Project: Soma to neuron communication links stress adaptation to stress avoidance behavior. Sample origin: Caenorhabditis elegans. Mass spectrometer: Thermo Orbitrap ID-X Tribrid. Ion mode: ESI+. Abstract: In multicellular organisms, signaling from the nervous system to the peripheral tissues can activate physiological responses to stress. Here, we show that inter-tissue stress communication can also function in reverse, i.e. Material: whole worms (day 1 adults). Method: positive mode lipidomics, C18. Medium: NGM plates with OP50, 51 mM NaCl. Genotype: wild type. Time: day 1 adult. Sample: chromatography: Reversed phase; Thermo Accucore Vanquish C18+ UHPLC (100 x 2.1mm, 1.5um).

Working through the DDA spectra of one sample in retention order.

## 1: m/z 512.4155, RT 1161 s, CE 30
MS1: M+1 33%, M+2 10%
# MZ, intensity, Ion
88.1120, 3677, 
89.0595, 10000, C4H9O2+
133.0859, 8530, C6H13O3+
325.3389, 2028, 
327.2014, 3174, C14H31O8+
419.0759, 2502, 
Annotation: Composition C26H58NO8+; not identified further. Class: Organooxygen compounds. Estimated probability 0.99.

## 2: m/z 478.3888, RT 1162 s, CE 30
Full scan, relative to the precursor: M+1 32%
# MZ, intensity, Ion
88.1119, 10000, C5H14N+
Annotation: Composition C29H52NO4+; not identified further. Estimated probability 0.97.

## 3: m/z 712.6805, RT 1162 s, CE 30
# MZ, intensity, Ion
95.0853, 2003, C7H11+
123.1168, 1460, C9H15+
292.3000, 3354, C20H38N+
310.3103, 9873, C20H40NO+
328.3220, 3093, 
412.3491, 1664, 
593.5396, 1515, 
676.6619, 3955, 
694.6702, 10000, C44H88NO4+
695.6833, 1477, 
Annotation: C44H90NO5+; most likely C44H89NO5 as [M+H]+. No structure assigned. Class: Sphingolipids. Estimated probability 0.94.

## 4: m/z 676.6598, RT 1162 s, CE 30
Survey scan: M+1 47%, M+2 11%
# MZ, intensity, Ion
238.2527, 2437, C16H32N+
250.2527, 10000, C17H32N+
251.2569, 435, 
268.2632, 1565, C17H34NO+
658.6494, 986, C44H84NO2+
Annotation: Composition C44H86NO3+; not identified further. Class: Sphingolipids. Estimated probability 1.00.

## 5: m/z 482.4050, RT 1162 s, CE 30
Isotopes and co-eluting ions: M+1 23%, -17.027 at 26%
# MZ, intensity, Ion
54.0034, 1259, 
88.1119, 1976, 
89.0593, 9707, 
122.1604, 1295, 
133.0852, 10000, 
177.1115, 2032, 
195.1222, 1300, C8H19O5+
283.1753, 5342, C12H27O7+
306.0098, 1337, 
Annotation: C25H56NO7+; most likely C25H52O7 as [M+NH4]+. No structure assigned. Class: Organooxygen compounds. Estimated probability 0.92.
Candidates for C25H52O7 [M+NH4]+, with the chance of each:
  CCCCCCCCCCCCCOCCOCCOCCOCCOCCOCCO, p=28%
  CCCCCCCCCCCC(C)OCCOCCOCCOCCOCCOCCO (in silico), p=6%
  other, p=66%

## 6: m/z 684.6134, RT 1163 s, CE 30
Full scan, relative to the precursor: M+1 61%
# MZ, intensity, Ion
95.0849, 4194, C7H11+
109.1009, 2620, C8H13+
364.9442, 2250, 
383.3157, 7114, C23H43O4+
391.2809, 2661, 
397.3325, 4316, 
411.3455, 9678, C25H47O4+
425.3609, 3574, C26H49O4+
565.5213, 10000, C39H67NO+•
Annotation: Composition C41H82NO6+; not identified further. Estimated probability 0.99.

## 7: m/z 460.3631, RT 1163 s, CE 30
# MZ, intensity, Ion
88.1120, 9517, 
102.1277, 7334, 
119.0857, 10000, C9H11+
159.0652, 9380, C7H11O4+
383.3154, 6313, C23H43O4+
Annotation: Composition C25H50NO6+; not identified further. Estimated probability 0.96.

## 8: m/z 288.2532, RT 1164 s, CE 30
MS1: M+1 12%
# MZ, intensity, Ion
82.9172, 999, 
88.0757, 4746, C4H10NO+
106.0860, 10000, C4H12NO2+
111.0988, 1493, 
120.9878, 1139, 
227.2005, 2279, C14H27O2+
Annotation: [M+H]+ of C16H33NO3: Lauryl diethanolamide, CCCCCCCCCCCC(=O)N(CCO)CCO, or an isomer much like it. Class: Fatty Acyls. Estimated probability 0.97.
Candidates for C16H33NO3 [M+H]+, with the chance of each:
  Lauryl diethanolamide, CCCCCCCCCCCC(=O)N(CCO)CCO, p=16%
  other, p=84%

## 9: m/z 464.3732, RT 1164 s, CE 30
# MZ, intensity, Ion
74.0963, 10000, C4H12N+
88.1120, 3904, C5H14N+
102.1279, 1583, C6H16N+
136.1208, 926, 
140.8837, 1002, 
157.9009, 974, 
354.8611, 1141, 
Annotation: Composition C28H50NO4+; not identified further. Estimated probability 0.98.

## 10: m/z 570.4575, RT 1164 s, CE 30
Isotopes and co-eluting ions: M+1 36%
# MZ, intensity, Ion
88.1122, 1664, 
89.0594, 10000, C4H9O2+
133.0854, 8579, C6H13O3+
177.1123, 1326, C8H17O4+
371.2288, 1901, 
Annotation: C29H64NO9+; most likely C29H60O9 as [M+NH4]+. No structure assigned. Class: Organooxygen compounds. Estimated probability 0.95.
Candidates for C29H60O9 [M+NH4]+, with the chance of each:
  CCCCCCCCCCCC(C)OCCOCCOCCOCCOCCOCCOCCOCCO, p=26%
  CCCCCCCCCCCCCOCCOCCOCCOCCOCCOCCOCCOCCO, p=14%
  CCCCCCCCCCC(CC)OCCOCCOCCOCCOCCOCCOCCOCCO (in silico), p=4%
  CCCCCCC(CCCCCC)OCCOCCOCCOCCOCCOCCOCCOCCO (in silico), p=3%
  other, p=53%

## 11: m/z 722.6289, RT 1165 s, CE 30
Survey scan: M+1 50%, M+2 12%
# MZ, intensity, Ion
81.0698, 1116, C6H9+
85.0647, 2482, C5H9O+
95.0853, 1757, C7H11+
97.1009, 1036, C7H13+
109.1009, 1172, C8H13+
121.1008, 1128, C9H13+
135.1166, 1183, C10H15+
409.3310, 10000, C25H45O4+
437.3622, 8472, C27H49O4+
603.5343, 6299, C39H71O4+
Annotation: Tentative composition C44H84NO6+.

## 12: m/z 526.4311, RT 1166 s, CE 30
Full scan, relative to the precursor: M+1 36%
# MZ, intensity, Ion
88.1120, 2048, 
89.0594, 6230, 
91.0906, 933, 
102.1277, 1364, 
119.1243, 846, 
133.0858, 10000, 
177.1126, 2157, 
235.2773, 999, 
327.2000, 3506, C14H31O8+
Annotation: Composition C27H60NO8+; not identified further. Class: Organooxygen compounds. Estimated probability 0.99.

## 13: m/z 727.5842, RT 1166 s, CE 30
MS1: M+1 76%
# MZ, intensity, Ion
92.9158, 682, 
95.0855, 925, C7H11+
109.1009, 885, C8H13+
149.1317, 978, C11H17+
197.0806, 10000, C10H13O4+
296.2951, 1682, 
336.3683, 715, 
708.6863, 868, 
709.6927, 2130, 
Annotation: Tentative composition C44H80NaO6+.

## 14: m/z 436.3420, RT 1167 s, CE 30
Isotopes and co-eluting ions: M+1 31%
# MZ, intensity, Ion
57.0701, 1390, C4H9+
71.0857, 1908, C5H11+
74.0964, 2676, 
88.1119, 2283, 
123.9730, 1252, 
149.0234, 10000, C8H5O3+
167.0349, 2014, 
380.3292, 1497, 
Annotation: Composition C26H46NO4+; not identified further. Class: Benzene and substituted derivatives. Estimated probability 1.00.

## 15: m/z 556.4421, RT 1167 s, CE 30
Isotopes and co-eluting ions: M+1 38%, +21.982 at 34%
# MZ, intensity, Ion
88.1121, 4060, 
89.0594, 8633, C4H9O2+
102.1279, 2126, 
133.0857, 10000, C6H13O3+
177.1121, 2395, C8H17O4+
371.2286, 2194, 
386.0651, 1575, 
408.7231, 1552, 
Annotation: Composition C28H62NO9+; not identified further. Class: Organooxygen compounds. Estimated probability 1.00.

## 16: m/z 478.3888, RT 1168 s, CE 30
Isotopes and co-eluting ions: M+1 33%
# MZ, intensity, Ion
88.1119, 10000, C5H14N+
Annotation: Composition C29H52NO4+; not identified further. Estimated probability 0.92.

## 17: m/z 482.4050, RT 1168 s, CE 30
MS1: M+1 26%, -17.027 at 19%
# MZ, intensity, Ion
88.1120, 2006, 
89.0596, 8481, 
133.0856, 10000, 
152.1245, 1207, 
177.1125, 3767, 
283.1749, 5454, C12H27O7+
Annotation: Composition C25H56NO7+; not identified further. Class: Organooxygen compounds. Estimated probability 0.98.

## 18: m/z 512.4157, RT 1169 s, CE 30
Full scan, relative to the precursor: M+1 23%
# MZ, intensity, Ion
59.0603, 3181, 
88.1120, 6152, 
89.0594, 9868, C4H9O2+
97.0649, 2208, C6H9O+
102.1277, 3323, 
133.0856, 10000, C6H13O3+
177.1122, 4036, C8H17O4+
283.2640, 2041, 
327.2028, 4045, 
482.5381, 2329, 
Annotation: Composition C26H58NO8+; not identified further. Class: Organooxygen compounds. Estimated probability 0.99.

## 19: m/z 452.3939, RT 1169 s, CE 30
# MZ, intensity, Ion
72.0814, 4695, 
74.0960, 4246, 
89.0597, 9819, 
132.8985, 4360, 
133.0861, 8477, 
239.1486, 10000, C10H23O6+
247.0625, 4763, 
Annotation: Composition C24H54NO6+; not identified further. Class: Organooxygen compounds. Estimated probability 0.99.

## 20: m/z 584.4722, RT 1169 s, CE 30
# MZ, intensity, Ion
88.1119, 2861, 
89.0594, 10000, C4H9O2+
127.0559, 1377, 
133.0858, 7578, C6H13O3+
177.1122, 2148, C8H17O4+
177.8357, 1152, 
230.8774, 1136, 
303.0941, 1375, 
371.2289, 1715, 
506.2611, 1194, 
Annotation: Composition C30H66NO9+; not identified further. Class: Organooxygen compounds. Estimated probability 0.97.

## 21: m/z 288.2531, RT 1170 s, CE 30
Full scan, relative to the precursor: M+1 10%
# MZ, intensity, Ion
88.0756, 3601, C4H10NO+
106.0859, 10000, C4H12NO2+
212.1252, 924, 
227.1995, 1117, C14H27O2+
288.2531, 1729, precursor
Annotation: [M+H]+ of C16H33NO3: Lauryl diethanolamide, CCCCCCCCCCCC(=O)N(CCO)CCO, or an isomer much like it. Class: Fatty Acyls. Estimated probability 0.99.
Candidates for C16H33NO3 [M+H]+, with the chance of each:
  Lauryl diethanolamide, CCCCCCCCCCCC(=O)N(CCO)CCO, p=16%
  other, p=84%

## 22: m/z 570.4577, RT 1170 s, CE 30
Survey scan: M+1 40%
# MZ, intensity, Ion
88.1117, 1755, 
89.0594, 10000, C4H9O2+
133.0858, 8384, C6H13O3+
177.1124, 1996, C8H17O4+
371.2290, 2142, 
Annotation: C29H64NO9+; most likely C29H60O9 as [M+NH4]+. No structure assigned. Class: Organooxygen compounds. Estimated probability 0.95.
Candidates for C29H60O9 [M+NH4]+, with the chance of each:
  CCCCCCCCCCCC(C)OCCOCCOCCOCCOCCOCCOCCOCCO, p=26%
  CCCCCCCCCCCCCOCCOCCOCCOCCOCCOCCOCCOCCO, p=14%
  CCCCCCCCCCC(CC)OCCOCCOCCOCCOCCOCCOCCOCCO (in silico), p=4%
  CCCCCCC(CCCCCC)OCCOCCOCCOCCOCCOCCOCCOCCO (in silico), p=3%
  other, p=53%

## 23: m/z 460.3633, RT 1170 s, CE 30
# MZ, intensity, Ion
59.0603, 3359, 
88.1120, 7930, 
102.1276, 5049, 
119.0854, 4287, C9H11+
129.9146, 1827, 
135.0801, 2539, C9H11O+
159.0646, 10000, C7H11O4+
309.9346, 1987, 
383.3159, 4243, C23H43O4+
Annotation: Composition C25H50NO6+; not identified further. Estimated probability 0.96.

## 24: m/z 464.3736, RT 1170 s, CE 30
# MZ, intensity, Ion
74.0963, 10000, C4H12N+
76.9922, 971, 
88.1121, 2725, C5H14N+
102.1275, 1871, C6H16N+
121.8599, 822, 
204.1074, 881, 
Annotation: Composition C28H50NO4+; not identified further. Estimated probability 0.98.

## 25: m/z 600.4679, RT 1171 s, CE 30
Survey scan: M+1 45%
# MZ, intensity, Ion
64.0307, 1379, C5H4+•
88.1120, 2612, 
89.0594, 10000, C4H9O2+
102.1274, 1652, 
133.0858, 8022, C6H13O3+
177.1121, 2551, C8H17O4+
237.2649, 1819, 
293.2609, 1646, 
505.4268, 1990, 
Annotation: Composition C30H66NO10+; not identified further. Class: Organooxygen compounds. Estimated probability 0.99.

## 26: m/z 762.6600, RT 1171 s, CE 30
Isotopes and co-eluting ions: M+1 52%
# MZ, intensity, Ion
81.0697, 3557, C6H9+
95.0853, 3147, C7H11+
109.1009, 2292, C8H13+
121.1009, 2365, C9H13+
123.1165, 4150, C9H15+
465.3935, 5996, C29H53O4+
477.3935, 6416, C30H53O4+
491.4090, 3560, C31H55O4+
519.4401, 10000, C33H59O4+
587.5027, 4739, C38H67O4+
Annotation: [M+NH4]+ of TG 44:3, C47H84O6 (rule-based lipid annotation).

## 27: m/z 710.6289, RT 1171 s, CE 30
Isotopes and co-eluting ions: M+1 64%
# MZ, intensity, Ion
95.0854, 7100, C7H11+
99.0809, 3081, C6H11O+
409.3342, 3154, 
411.3479, 5747, 
423.3463, 10000, C26H47O4+
425.3637, 6592, 
437.3656, 5322, 
563.5009, 2991, C36H67O4+
577.5181, 3694, C37H69O4+
591.5324, 5757, C38H71O4+
Annotation: Composition C43H84NO6+; not identified further. Class: Glycerolipids. Estimated probability 0.99.

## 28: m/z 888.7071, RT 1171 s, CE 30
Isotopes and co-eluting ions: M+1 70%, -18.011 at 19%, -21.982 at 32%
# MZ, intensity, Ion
93.0698, 5039, C7H9+
95.0853, 10000, C7H11+
105.0697, 4878, C8H9+
109.1011, 6074, C8H13+
119.0854, 5176, C9H11+
121.1012, 4602, C9H13+
131.0854, 7197, C10H11+
133.1014, 5742, C10H13+
569.4595, 5137, C40H59NO+•
575.5044, 9219, C40H65NO+•
Annotation: Composition C57H94NO6+; not identified further. Class: Glycerolipids. Estimated probability 1.00.

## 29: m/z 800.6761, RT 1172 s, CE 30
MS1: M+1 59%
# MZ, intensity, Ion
95.0853, 10000, C7H11+
109.1009, 5083, C8H13+
121.1014, 6982, C9H13+
184.0726, 9146, C9H12O4+•
505.4269, 4976, 
507.4426, 4666, C35H57NO+•
543.4417, 5649, 
557.4565, 5767, C36H61O4+
571.4739, 6040, 
599.5045, 8047, 
Annotation: Level 4: C50H90NO6+.

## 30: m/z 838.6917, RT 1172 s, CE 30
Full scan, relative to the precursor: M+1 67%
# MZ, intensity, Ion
93.0698, 3140, C7H9+
95.0855, 4719, C7H11+
109.1010, 2817, C8H13+
121.1012, 3254, C9H13+
131.0855, 3450, C10H11+
135.1172, 3315, C10H15+
187.1488, 2264, 
201.1645, 2395, 
519.4398, 10000, C33H59O4+
545.4558, 2698, C35H61O4+
Annotation: C53H92NO6+; most likely C53H88O6 as [M+NH4]+. No structure assigned. Class: Glycerolipids. Estimated probability 0.97.

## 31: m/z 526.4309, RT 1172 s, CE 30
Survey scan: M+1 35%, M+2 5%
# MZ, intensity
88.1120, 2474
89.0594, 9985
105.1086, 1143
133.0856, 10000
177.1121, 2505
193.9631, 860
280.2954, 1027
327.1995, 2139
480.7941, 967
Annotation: Composition C27H60NO8+; not identified further. Estimated probability 0.99.

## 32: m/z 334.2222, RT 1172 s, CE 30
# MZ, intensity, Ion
97.0647, 8286, C6H9O+
101.0596, 10000, C5H9O2+
110.9859, 5889, 
113.0599, 7603, C6H9O2+
Annotation: Composition C16H32NO6+; not identified further. Estimated probability 0.90.

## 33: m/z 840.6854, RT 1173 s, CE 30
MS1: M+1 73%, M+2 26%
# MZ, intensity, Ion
95.0852, 10000, C7H11+
109.1011, 7090, C8H13+
121.1016, 8037, C9H13+
184.0730, 6211, C5H15NO4P+
299.2333, 4319, 
396.9777, 4263, 
470.2318, 4443, 
519.4456, 4331, 
520.4470, 7700, C29H63NO4P+
563.5071, 4480, 
Annotation: Precursor ion composition C49H95NO7P+; no structure assigned.

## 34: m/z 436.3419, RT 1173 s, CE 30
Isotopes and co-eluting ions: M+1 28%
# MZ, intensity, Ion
57.0697, 1235, C4H9+
71.0853, 984, C5H11+
88.1118, 672, 
91.0616, 562, 
92.0502, 580, 
149.0230, 10000, C8H5O3+
167.0339, 2300, C8H7O4+
260.1794, 503, 
264.9456, 507, 
265.7610, 481, 
Annotation: C26H46NO4+; most likely C26H42O4 as [M+NH4]+. No structure assigned. Class: Benzene and substituted derivatives. Estimated probability 0.94.

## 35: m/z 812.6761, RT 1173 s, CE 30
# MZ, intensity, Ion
95.0853, 5029, C7H11+
109.1009, 4072, C8H13+
119.0851, 2476, C9H11+
121.1008, 3596, C9H13+
123.1167, 2598, C9H15+
135.1168, 2861, C10H15+
149.1327, 2169, C11H17+
197.0804, 10000, C10H13O4+
493.4255, 3513, C31H57O4+
583.4739, 2178, 
Annotation: Tentative composition C51H90NO6+.

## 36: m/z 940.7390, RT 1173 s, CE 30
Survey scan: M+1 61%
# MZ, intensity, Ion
105.0699, 7241, C8H9+
107.0854, 5034, C8H11+
109.1010, 4822, C8H13+
117.0697, 6299, C9H9+
119.0856, 8086, C9H11+
121.1012, 6235, C9H13+
131.0858, 6230, C10H11+
145.1014, 4807, C11H13+
201.1634, 5859, C15H21+
621.4847, 10000, C41H65O4+
Annotation: Composition C61H98NO6+; not identified further. Class: Glycerolipids. Estimated probability 1.00.

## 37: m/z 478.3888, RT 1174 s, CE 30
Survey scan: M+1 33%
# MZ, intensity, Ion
88.1119, 10000, C5H14N+
Annotation: Composition C29H52NO4+; not identified further. Estimated probability 0.97.

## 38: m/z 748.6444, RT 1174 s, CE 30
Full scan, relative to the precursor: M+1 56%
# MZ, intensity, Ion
81.0701, 2035, C6H9+
88.1119, 10000, 
121.1013, 2539, C9H13+
135.1172, 1987, C10H15+
297.2432, 2454, 
325.2745, 2113, 
492.4076, 3293, 
519.4404, 3489, C33H59O4+
520.4420, 5962, 
548.4755, 2734, 
Annotation: Composition C46H86NO6+; not identified further. Estimated probability 1.00.
